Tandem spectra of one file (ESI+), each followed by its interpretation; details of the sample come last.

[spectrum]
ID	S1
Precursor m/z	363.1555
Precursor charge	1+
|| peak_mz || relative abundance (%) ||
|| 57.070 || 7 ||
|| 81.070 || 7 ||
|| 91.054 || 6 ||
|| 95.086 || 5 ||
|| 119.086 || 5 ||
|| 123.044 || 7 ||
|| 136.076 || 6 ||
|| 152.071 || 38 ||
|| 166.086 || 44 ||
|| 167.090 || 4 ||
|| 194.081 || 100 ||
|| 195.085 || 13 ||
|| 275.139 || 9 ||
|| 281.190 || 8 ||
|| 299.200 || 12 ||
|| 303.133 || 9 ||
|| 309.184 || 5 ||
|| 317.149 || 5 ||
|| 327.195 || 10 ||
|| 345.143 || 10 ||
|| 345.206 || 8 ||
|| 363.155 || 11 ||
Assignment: C18H23N2O6+; most likely C18H22N2O6 as [M+H]+. No structure assigned. (p = 0.92). Eluted at 2.4 min.
Peaks: 363.155 C18H23N2O6+ (precursor) | 345.143 C18H21N2O5+ (loss of H2O) | 317.149 C17H21N2O4+ (loss of CH2O2) | 303.133 C16H19N2O4+ (loss of C2H4O2) | 275.139 C15H19N2O3+ (loss of C3H4O3) | 194.081 C10H12NO3+ | 166.086 C9H12NO2+ | 152.071 C8H10NO2+ | 136.076 C8H10NO+ | 123.044 C7H7O2+ | 119.086 C9H11+ | 95.086 C7H11+ | 91.054 C7H7+ | 81.070 C6H9+ | 57.070 C4H9+

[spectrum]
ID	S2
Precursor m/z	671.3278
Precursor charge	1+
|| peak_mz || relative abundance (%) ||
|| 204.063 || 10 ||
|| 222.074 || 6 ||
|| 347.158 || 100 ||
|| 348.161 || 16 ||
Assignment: No confident match or formula. Eluted at 2.4 min.

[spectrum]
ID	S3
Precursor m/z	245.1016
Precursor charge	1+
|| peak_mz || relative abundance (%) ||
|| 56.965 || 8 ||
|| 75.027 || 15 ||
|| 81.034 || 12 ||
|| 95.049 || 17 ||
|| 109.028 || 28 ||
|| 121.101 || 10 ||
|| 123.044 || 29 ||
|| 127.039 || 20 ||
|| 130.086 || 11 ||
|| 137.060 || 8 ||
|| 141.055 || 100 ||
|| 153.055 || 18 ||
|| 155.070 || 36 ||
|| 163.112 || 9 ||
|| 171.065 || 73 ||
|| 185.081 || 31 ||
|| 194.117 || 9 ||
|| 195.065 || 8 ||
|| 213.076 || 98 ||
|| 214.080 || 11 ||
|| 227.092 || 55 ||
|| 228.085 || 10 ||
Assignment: C11H17O6+; most likely C11H16O6 as [M+H]+. No structure assigned. (p = 0.90). Eluted at 2.4 min.
Peaks: 227.092 C11H15O5+ (loss of H2O) | 213.076 C10H13O5+ (loss of CH4O) | 195.065 C10H11O4+ (loss of CH6O2) | 185.081 C9H13O4+ (loss of C2H4O2) | 171.065 C8H11O4+ (loss of C3H6O2) | 155.070 C8H11O3+ (loss of C3H6O3) | 153.055 C8H9O3+ (loss of C3H8O3) | 141.055 C7H9O3+ | 137.060 C8H9O2+ | 127.039 C6H7O3+ | 123.044 C7H7O2+ | 109.028 C6H5O2+ | 95.049 C6H7O+ | 81.034 C5H5O+

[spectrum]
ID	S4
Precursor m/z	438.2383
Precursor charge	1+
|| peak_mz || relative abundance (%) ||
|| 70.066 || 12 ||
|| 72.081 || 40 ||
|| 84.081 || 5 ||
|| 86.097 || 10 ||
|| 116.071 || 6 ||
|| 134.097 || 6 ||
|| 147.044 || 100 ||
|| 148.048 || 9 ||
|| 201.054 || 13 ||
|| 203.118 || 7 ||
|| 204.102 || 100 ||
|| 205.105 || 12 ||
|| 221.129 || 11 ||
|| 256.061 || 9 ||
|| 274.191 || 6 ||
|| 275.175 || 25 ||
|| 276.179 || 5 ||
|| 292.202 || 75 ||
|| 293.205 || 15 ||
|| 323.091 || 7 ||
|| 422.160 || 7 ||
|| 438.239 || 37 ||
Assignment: Formula C25H31N3O4, ion [M+H]+. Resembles Dicoumaroyl Spermidine (O=C(C=Cc1ccc(O)cc1)NCCCCNCCCNC(=O)C=Cc1ccc(O)cc1) but not peak for peak; possibly an isomer. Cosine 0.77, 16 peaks. Eluted at 2.5 min.
Peaks: 438.239 C25H32N3O4+ (precursor) | 292.202 C16H26N3O2+ | 275.175 C16H23N2O2+ | 274.191 C16H24N3O+ | 221.129 C12H17N2O2+ | 204.102 C12H14NO2+ | 203.118 C12H15N2O+ | 147.044 C9H7O2+ | 72.081 C4H10N+

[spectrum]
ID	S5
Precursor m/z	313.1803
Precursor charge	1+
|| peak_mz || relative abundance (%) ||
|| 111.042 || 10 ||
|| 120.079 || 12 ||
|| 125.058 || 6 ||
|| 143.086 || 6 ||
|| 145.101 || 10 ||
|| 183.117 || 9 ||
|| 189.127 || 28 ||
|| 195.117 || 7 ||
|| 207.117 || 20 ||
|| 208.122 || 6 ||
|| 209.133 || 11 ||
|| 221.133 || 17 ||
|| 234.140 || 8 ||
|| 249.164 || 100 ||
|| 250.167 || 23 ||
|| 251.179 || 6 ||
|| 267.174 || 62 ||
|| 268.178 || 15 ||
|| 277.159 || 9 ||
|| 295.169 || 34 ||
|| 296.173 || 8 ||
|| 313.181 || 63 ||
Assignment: Precursor ion composition C20H25O3+; no structure assigned. Eluted at 2.5 min.
Peaks: 313.181 C20H25O3+ (precursor) | 295.169 C20H23O2+ (loss of H2O) | 277.159 C20H21O+ (loss of 2 H2O) | 267.174 C19H23O+ (loss of CH2O2) | 251.179 C19H23+ (loss of CH2O3) | 249.164 C19H21+ (loss of CH2O2 + H2O) | 221.133 C17H17+ (loss of C3H8O3) | 209.133 C16H17+ | 207.117 C16H15+ | 195.117 C15H15+ | 189.127 C13H17O+ | 183.117 C14H15+ | 145.101 C11H13+ | 143.086 C11H11+

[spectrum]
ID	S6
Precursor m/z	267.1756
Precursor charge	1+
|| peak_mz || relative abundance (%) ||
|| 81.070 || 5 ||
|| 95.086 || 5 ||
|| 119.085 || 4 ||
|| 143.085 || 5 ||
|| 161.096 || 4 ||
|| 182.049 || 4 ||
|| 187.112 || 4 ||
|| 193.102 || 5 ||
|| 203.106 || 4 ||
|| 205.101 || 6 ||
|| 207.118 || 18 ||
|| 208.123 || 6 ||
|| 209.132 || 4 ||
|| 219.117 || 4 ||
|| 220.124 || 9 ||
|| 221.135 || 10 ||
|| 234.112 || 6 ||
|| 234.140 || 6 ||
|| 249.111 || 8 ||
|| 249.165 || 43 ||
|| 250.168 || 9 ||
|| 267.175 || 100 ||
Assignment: The ion is C19H23O+. (p = 0.99). Eluted at 2.5 min.
Peaks: 267.175 C19H23O+ (precursor) | 249.165 C19H21+ (loss of H2O) | 234.140 C18H18+• | 220.124 C17H16+• | 219.117 C17H15+ (loss of C2H8O) | 209.132 C16H17+ (loss of C3H6O) | 207.118 C16H15+ (loss of C3H8O) | 205.101 C16H13+ (loss of C3H10O) | 193.102 C15H13+ (loss of C4H10O) | 187.112 C13H15O+ (loss of C6H8) | 161.096 C11H13O+ | 143.085 C11H11+ | 119.085 C9H11+ | 95.086 C7H11+ | 81.070 C6H9+

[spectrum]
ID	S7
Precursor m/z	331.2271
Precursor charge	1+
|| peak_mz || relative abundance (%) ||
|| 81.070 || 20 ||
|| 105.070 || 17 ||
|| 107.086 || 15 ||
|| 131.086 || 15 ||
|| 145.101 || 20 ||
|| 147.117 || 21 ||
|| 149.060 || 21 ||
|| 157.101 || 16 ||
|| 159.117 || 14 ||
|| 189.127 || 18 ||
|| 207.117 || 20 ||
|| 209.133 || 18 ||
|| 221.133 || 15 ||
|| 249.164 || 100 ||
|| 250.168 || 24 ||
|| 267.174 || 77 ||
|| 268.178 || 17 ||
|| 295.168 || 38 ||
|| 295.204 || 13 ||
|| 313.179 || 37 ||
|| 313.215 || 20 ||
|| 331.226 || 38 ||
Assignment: The ion is C21H31O3+. (p = 0.99). Eluted at 2.5 min.
Peaks: 331.226 C21H31O3+ (precursor) | 313.215 C21H29O2+ (loss of H2O) | 295.204 C21H27O+ (loss of 2 H2O) | 267.174 C19H23O+ (loss of C2H8O2) | 249.164 C19H21+ (loss of C2H10O3) | 189.127 C13H17O+ | 159.117 C12H15+ | 157.101 C12H13+ | 149.060 C9H9O2+ | 147.117 C11H15+ | 145.101 C11H13+ | 131.086 C10H11+ | 107.086 C8H11+ | 105.070 C8H9+ | 81.070 C6H9+

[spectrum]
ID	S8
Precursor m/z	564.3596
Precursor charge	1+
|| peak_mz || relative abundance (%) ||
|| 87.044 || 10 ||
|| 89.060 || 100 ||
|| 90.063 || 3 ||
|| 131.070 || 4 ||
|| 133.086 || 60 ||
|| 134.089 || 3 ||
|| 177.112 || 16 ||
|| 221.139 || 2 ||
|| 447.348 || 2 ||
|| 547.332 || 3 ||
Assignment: Level 2: dodecaethylene glycol | C24H50O13 | [M+NH4]+ | OCCOCCOCCOCCOCCOCCOCCOCCOCCOCCOCCOCCO. Eluted at 2.5 min.
Peaks: 547.332 C24H51O13+ (loss of NH3) | 221.139 C10H21O5+ | 177.112 C8H17O4+ | 131.070 C6H11O3+ | 89.060 C4H9O2+ | 87.044 C4H7O2+

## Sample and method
Source: Rattus norvegicus
Acquired on: Q Exactive
Preparation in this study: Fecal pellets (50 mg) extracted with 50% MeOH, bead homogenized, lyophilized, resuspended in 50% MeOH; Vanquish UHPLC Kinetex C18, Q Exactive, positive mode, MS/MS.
Material: feces
Data set: ONR RatStudy
Keywords: Sleep Deprivation
